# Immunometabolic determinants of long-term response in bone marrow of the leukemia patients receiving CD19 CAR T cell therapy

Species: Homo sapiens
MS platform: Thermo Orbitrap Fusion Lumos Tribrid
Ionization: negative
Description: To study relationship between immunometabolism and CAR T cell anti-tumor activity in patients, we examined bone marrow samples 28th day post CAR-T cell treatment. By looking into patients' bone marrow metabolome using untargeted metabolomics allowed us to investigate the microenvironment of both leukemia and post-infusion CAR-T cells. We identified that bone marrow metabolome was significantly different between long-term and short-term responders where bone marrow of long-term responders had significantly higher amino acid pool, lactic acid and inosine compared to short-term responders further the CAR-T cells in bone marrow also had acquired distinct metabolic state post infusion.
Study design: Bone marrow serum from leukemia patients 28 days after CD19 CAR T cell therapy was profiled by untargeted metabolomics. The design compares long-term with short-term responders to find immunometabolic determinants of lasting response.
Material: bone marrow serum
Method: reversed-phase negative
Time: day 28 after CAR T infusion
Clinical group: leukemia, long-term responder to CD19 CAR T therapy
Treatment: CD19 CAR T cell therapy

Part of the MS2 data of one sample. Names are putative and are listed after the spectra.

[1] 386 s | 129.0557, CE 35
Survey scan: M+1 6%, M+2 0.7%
41.0029 74 <C2HO- loss of C4H8O2> | 43.9672 65 | 44.9977 999 <CHO2- loss of C5H8O> | 55.9078 67 | 57.0707 70 <C4H9- loss of C2O3> | 58.9936 138 | 65.9362 71 | 68.9953 354 | 84.9845 223 | 85.0289 76 <C4H5O2- loss of C2H4O> | 129.0550 663 <C6H9O3- (precursor)>
[2] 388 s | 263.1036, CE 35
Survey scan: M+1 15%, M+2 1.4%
74.0243 38 <C2H4NO2- glycinate> | 84.0450 66 <C4H6NO- loss of C9H9NO3> | 101.0714 45 <C4H9N2O- loss of C9H6O3> | 109.0401 85 <C5H5N2O- loss of C8H10O3> | 127.0506 418 <C5H7N2O2- loss of C8H8O2> | 128.0346 111 <C5H6NO3- from *C(CCC(=N)O)C(=O)O> | 145.0611 999 <C5H9N2O3- loss of C8H6O>
[3] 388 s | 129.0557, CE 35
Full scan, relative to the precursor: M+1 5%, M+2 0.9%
44.9978 999 <CHO2- loss of C5H8O> | 52.9956 62 | 57.0341 216 <C3H5O- loss of C3H4O2> | 58.9935 113 | 68.9953 189 | 74.1072 55 | 84.9846 170 | 85.0293 117 <C4H5O2- loss of C2H4O> | 113.9745 60 | 129.0551 132 <C6H9O3- (precursor)>
[4] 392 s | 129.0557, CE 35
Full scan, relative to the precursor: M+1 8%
41.0029 68 <C2HO- loss of C4H8O2> | 41.9982 63 | 44.9977 999 <CHO2- loss of C5H8O> | 57.0341 82 <C3H5O- loss of C3H4O2> | 58.9933 198 | 68.9953 214 | 84.9384 66 | 84.9571 56 | 84.9846 204 | 85.0290 60 <C4H5O2- loss of C2H4O> | 104.8569 60 | 116.9467 102 | 117.9615 67 | 129.0553 137 <C6H9O3- (precursor)>
[5] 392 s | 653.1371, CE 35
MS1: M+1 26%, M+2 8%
71.0135 25 | 75.0084 32 | 77.9663 21 | 85.0290 143 <C4H5O2-> | 87.9471 22 | 95.0134 77 <C5H3O2-> | 99.0083 26 | 113.0239 279 <C5H5O3-> | 125.0243 35 | 151.0033 28 | 156.9682 24 | 164.0110 50 | 175.0240 98 <C6H7O6-> | 209.9740 21 | 242.0576 34 | 257.0816 24 | 286.0473 105 <C15H10O6-•> | 301.0712 999 <C16H13O6-> | 343.0820 28 | 363.3673 21 | 401.7484 24 | 454.2966 22 | 477.1036 215 | 492.4194 22 | 566.9574 21
[6] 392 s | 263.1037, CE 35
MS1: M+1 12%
68.0416 23 | 84.0452 56 <C4H6NO- loss of C9H9NO3> | 86.0242 30 | 98.0234 24 | 101.0717 49 <C4H9N2O- loss of C9H6O3> | 104.9285 80 | 109.0403 57 <C5H5N2O- loss of C8H10O3> | 127.0506 460 <C5H7N2O2- loss of C8H8O2> | 128.0349 77 <C5H6NO3- loss of C8H9NO> | 145.0611 999 <C5H9N2O3- loss of C8H6O> | 167.0734 27 | 238.1628 24
[7] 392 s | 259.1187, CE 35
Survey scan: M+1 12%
56.9428 74 | 57.0343 95 <C3H5O-> | 58.0056 149 | 58.9585 199 | 59.0134 195 <C2H3O2-> | 81.0342 93 <C5H5O- loss of C7H14O5> | 83.0497 464 <C5H7O- loss of C7H12O5> | 85.0654 728 <C5H9O- loss of C7H10O5> | 87.0083 131 <C3H3O3- loss of C9H16O3> | 95.0498 77 <C6H7O- loss of C6H12O5> | 97.0655 123 <C6H9O- loss of C6H10O5> | 99.0447 73 <C5H7O2- loss of C7H12O4> | 99.0810 109 <C6H11O- loss of C6H8O5> | 102.9482 513 | 113.0601 368 <C6H9O2- loss of C6H10O4> | 115.0758 726 <C6H11O2- loss of C6H8O4> | 125.8562 64 | 129.0550 129 <C6H9O3- loss of C6H10O3> | 141.0550 196 <C7H9O3- loss of C5H10O3> | 146.9383 108 | 146.9605 84 | 159.0654 60 <C7H11O4- loss of C5H8O2> | 179.1071 85 <C11H15O2- loss of CH4O4> | 197.1174 102 <C11H17O3- loss of CH2O3> | 202.9260 60 | 215.1279 999 <C11H19O4- loss of CO2> | 221.8411 77 | 259.1175 225 <C12H19O6- (precursor)>
[8] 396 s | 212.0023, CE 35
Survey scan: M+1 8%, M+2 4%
79.9569 999 | 80.9647 458 <HO3S- loss of C8H5NO> | 92.0500 58 <C6H6N- loss of C2O4S> | 132.0448 150 <C8H6NO- loss of SO3> | 212.0014 41 <C8H6NO4S- (precursor)>
[9] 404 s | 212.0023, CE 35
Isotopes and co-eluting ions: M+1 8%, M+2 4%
79.9569 999 | 80.9647 450 <HO3S- loss of C8H5NO> | 92.0500 56 <C6H6N- loss of C2O4S> | 132.0448 148 <C8H6NO- loss of SO3> | 212.0013 39 <C8H6NO4S- (precursor)>
[10] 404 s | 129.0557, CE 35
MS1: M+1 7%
44.9977 999 <CHO2- loss of C5H8O> | 58.9935 150 | 68.9953 232 | 84.9846 173 | 116.9469 83 | 129.0551 253 <C6H9O3- (precursor)>
[11] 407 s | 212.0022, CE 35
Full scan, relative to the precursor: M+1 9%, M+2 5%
79.9569 999 | 80.9647 433 <HO3S- loss of C8H5NO> | 92.0501 49 <C6H6N- loss of C2O4S> | 132.0448 114 <C8H6NO- loss of SO3> | 212.0010 44 <C8H6NO4S- (precursor)>
[12] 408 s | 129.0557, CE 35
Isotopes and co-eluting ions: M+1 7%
44.9977 999 <CHO2- loss of C5H8O> | 58.9935 165 | 68.9953 270 | 84.9570 93 | 84.9846 183 | 109.0297 74 | 116.9467 79 | 129.0555 137 <C6H9O3- (precursor)>
[13] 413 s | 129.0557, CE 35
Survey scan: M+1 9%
44.9977 999 <CHO2- loss of C5H8O> | 58.9934 133 | 68.9953 215 | 68.9973 75 <C3HO2- loss of C3H8O> | 84.9573 105 | 84.9846 178 | 85.0291 93 <C4H5O2- loss of C2H4O> | 89.0028 66 | 116.9465 111 | 129.0548 129 <C6H9O3- (precursor)>
[14] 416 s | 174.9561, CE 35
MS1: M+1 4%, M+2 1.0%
44.9977 999 <CHO2- loss of H2O6S> | 90.9708 86 | 118.9656 310 | 146.9604 175 <H3O7S- loss of CO>
[15] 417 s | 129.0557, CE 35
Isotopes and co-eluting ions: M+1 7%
44.9977 999 <CHO2- loss of C5H8O> | 58.9934 225 | 68.9954 136 | 84.9571 93 | 84.9847 139 | 85.0289 78 <C4H5O2- loss of C2H4O> | 116.9468 81 | 129.0553 68 <C6H9O3- (precursor)>
[16] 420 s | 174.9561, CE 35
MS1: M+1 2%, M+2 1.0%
44.9977 999 <CHO2- loss of H2O6S> | 90.9709 96 | 118.9435 25 | 118.9656 316 | 146.9605 184 <H3O7S- loss of CO>
[17] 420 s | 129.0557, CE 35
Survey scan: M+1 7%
44.9978 999 <CHO2- loss of C5H8O> | 50.9997 53 | 53.0343 65 | 58.9934 221 | 67.8843 59 | 68.9953 227 | 84.9570 86 | 84.9847 179 | 85.0291 115 <C4H5O2- loss of C2H4O> | 98.9157 53 | 129.0552 142 <C6H9O3- (precursor)>
[18] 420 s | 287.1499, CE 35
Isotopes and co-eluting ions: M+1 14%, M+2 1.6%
55.0035 73 | 57.0341 205 <C3H5O-> | 59.0134 315 <C2H3O2-> | 59.9083 70 | 83.0496 287 <C5H7O-> | 85.0654 380 <C5H9O-> | 87.0084 131 <C3H3O3-> | 89.0240 105 <C3H5O3- loss of C11H18O3> | 109.0476 72 | 113.0965 537 <C7H13O- loss of C7H10O5> | 116.9952 376 | 116.9995 67 | 123.0811 152 <C8H11O- loss of C6H12O5> | 125.0969 204 <C8H13O- loss of C6H10O5> | 129.0554 125 <C6H9O3- loss of C8H14O3> | 141.0914 240 <C8H13O2- loss of C6H10O4> | 143.1070 359 <C8H15O2- loss of C6H8O4> | 145.0496 93 <C6H9O4- loss of C8H14O2> | 154.9920 85 | 168.9178 104 | 182.9867 133 | 202.9932 80 | 219.7757 70 | 223.0426 88 | 225.1487 150 <C13H21O3- loss of CH2O3> | 243.1591 999 <C13H23O4- loss of CO2> | 287.1489 338 <C14H23O6- (precursor)>
[19] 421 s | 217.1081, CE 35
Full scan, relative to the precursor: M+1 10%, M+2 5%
44.9978 176 <CHO2- loss of C9H16O3> | 57.0342 120 <C3H5O- loss of C7H12O4> | 59.0134 161 <C2H3O2- loss of C8H14O3> | 68.9953 217 | 73.0292 104 <C3H5O2- loss of C7H12O3> | 74.9906 134 | 83.0498 92 <C5H7O- loss of C5H10O4> | 87.0082 196 <C3H3O3- loss of C7H14O2> | 89.0425 76 | 91.9116 132 | 109.0651 79 <C7H9O- loss of C3H8O4> | 111.0810 403 <C7H11O- loss of C3H6O4> | 120.9892 65 | 126.8732 63 | 127.1126 129 <C8H15O- loss of C2H2O4> | 127.8696 786 | 128.8775 196 | 152.9965 73 | 153.0916 187 <C9H13O2- loss of CH2O2 + H2O> | 155.1070 999 <C9H15O2- loss of CH2O3> | 171.1019 748 <C9H15O3- loss of CH2O2> | 199.0978 85 | 217.1069 660 <C10H17O5- (precursor)>
[20] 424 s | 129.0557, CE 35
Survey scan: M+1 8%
44.9977 999 <CHO2- loss of C5H8O> | 55.9483 61 | 58.9935 161 | 68.9953 245 | 81.9856 60 | 84.9846 155 | 85.0291 87 <C4H5O2- loss of C2H4O> | 92.9337 57 | 105.9734 63 | 129.0552 92 <C6H9O3- (precursor)>
[21] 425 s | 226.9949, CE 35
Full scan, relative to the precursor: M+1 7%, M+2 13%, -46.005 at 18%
44.9978 81 <CHO2- loss of C4HF7> | 59.0134 28 | 62.9885 32 | 68.9953 146 <CF3- loss of C4H2F4O2> | 68.9975 53 | 91.9118 47 | 92.9952 999 <C3F3- loss of C2H2F4O2> | 93.9088 106 | 96.0109 25 | 98.0323 28 | 102.9883 43 | 104.9047 26 | 130.9830 118 | 142.9918 367 <C4F5- loss of CH2F2O2> | 162.9979 147 <C4HF6- loss of CHFO2>
[22] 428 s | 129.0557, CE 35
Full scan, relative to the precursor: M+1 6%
41.0027 66 <C2HO- loss of C4H8O2> | 44.9977 999 <CHO2- loss of C5H8O> | 50.0746 49 | 58.9934 199 | 68.9954 221 | 70.9466 57 | 84.9572 72 | 84.9846 226 | 85.0290 72 <C4H5O2- loss of C2H4O> | 125.1445 60 | 129.0553 96 <C6H9O3- (precursor)>

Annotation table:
1 (129.0557): Ion formula C6H9O3-; adduct and structure open.
2 (263.1036): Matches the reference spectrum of Phenylacetylglutamine. Formula C13H16N2O4, ion [M-H]-, structure N=C(O)CCC(N=C(O)Cc1ccccc1)C(=O)O. (Organic acids and derivatives > Carboxylic acids and derivatives)
3 (129.0557): Ion formula C6H9O3-; adduct and structure open.
4 (129.0557): Ion formula C6H9O3-; adduct and structure open.
5 (653.1371): Likely formula C28H30O18 ([M-H]-, ion C28H29O18-). Class: Flavonoids.
Chance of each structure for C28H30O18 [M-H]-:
  Hesperetin 3',7-O-diglucuronide, COc1ccc(C2CC(=O)c3c(O)cc(OC4OC(C(=O)O)C(O)C(O)C4O)cc3O2)cc1OC1OC(C(=O)O)C(O)C(O)C1O 0.44
  COc1cc(C2CC(=O)c3c(O)cc(OC4OC(C(=O)O)C(O)C(O)C4O)cc3O2)ccc1OC1OC(C(=O)O)C(O)C(O)C1O 0.05
  Hesperetin 5,7-O-diglucuronide, COc1ccc(C2CC(=O)c3c(cc(OC4OC(C(=O)O)C(O)C(O)C4O)cc3OC3OC(C(=O)O)C(O)C(O)C3O)O2)cc1O 0.03
  none of these 0.48
6 (263.1037): Putatively Phenylacetylglutamine (C13H16N2O4, [M-H]-): N=C(O)CCC(N=C(O)Cc1ccccc1)C(=O)O The isomer Phenylacetylisoglutamine (NC(=O)C(CCC(=O)O)NC(=O)Cc1ccccc1) fits about as well. (Organic acids and derivatives > Carboxylic acids and derivatives)
7 (259.1187): Likely formula C12H20O6 ([M-H]-, ion C12H19O6-).
8 (212.0023): Likely formula C8H7NO4S ([M-H]-, ion C8H6NO4S-). Class: Organic sulfuric acids and derivatives.
Chance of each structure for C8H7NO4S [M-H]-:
  Indoxyl sulfate, O=S(=O)(O)Oc1c[nH]c2ccccc12 0.30
  O=S(=O)(O)Oc1ccc2[nH]ccc2c1 (in silico) 0.03
  none of these 0.67
9 (212.0023): Likely formula C8H7NO4S ([M-H]-, ion C8H6NO4S-). Class: Organic sulfuric acids and derivatives.
Chance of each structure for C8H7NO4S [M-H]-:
  Indoxyl sulfate, O=S(=O)(O)Oc1c[nH]c2ccccc12 0.30
  O=S(=O)(O)Oc1ccc2[nH]ccc2c1 (in silico) 0.03
  none of these 0.67
10 (129.0557): Ion formula C6H9O3-; adduct and structure open.
11 (212.0022): Likely formula C8H7NO4S ([M-H]-, ion C8H6NO4S-). Class: Organic sulfuric acids and derivatives.
Chance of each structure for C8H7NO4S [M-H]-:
  Indoxyl sulfate, O=S(=O)(O)Oc1c[nH]c2ccccc12 0.30
  O=S(=O)(O)Oc1ccc2[nH]ccc2c1 (in silico) 0.03
  none of these 0.67
12 (129.0557): Ion formula C6H9O3-; adduct and structure open.
13 (129.0557): Ion formula C6H9O3-; adduct and structure open.
14 (174.9561): Ion formula CH3O8S-; adduct and structure open. May be an in-source fragment.
15 (129.0557): Ion formula C6H9O3-; adduct and structure open.
16 (174.9561): Ion formula CH3O8S-; adduct and structure open. May be an in-source fragment.
17 (129.0557): Ion formula C6H9O3-; adduct and structure open.
18 (287.1499): Likely formula C14H24O6 ([M-H]-, ion C14H23O6-).
19 (217.1081): Ion formula C10H17O5-; adduct and structure open.
20 (129.0557): Ion formula C6H9O3-; adduct and structure open.
21 (226.9949): Ion formula C5H2F7O2-; adduct and structure open.
22 (129.0557): Ion formula C6H9O3-; adduct and structure open.
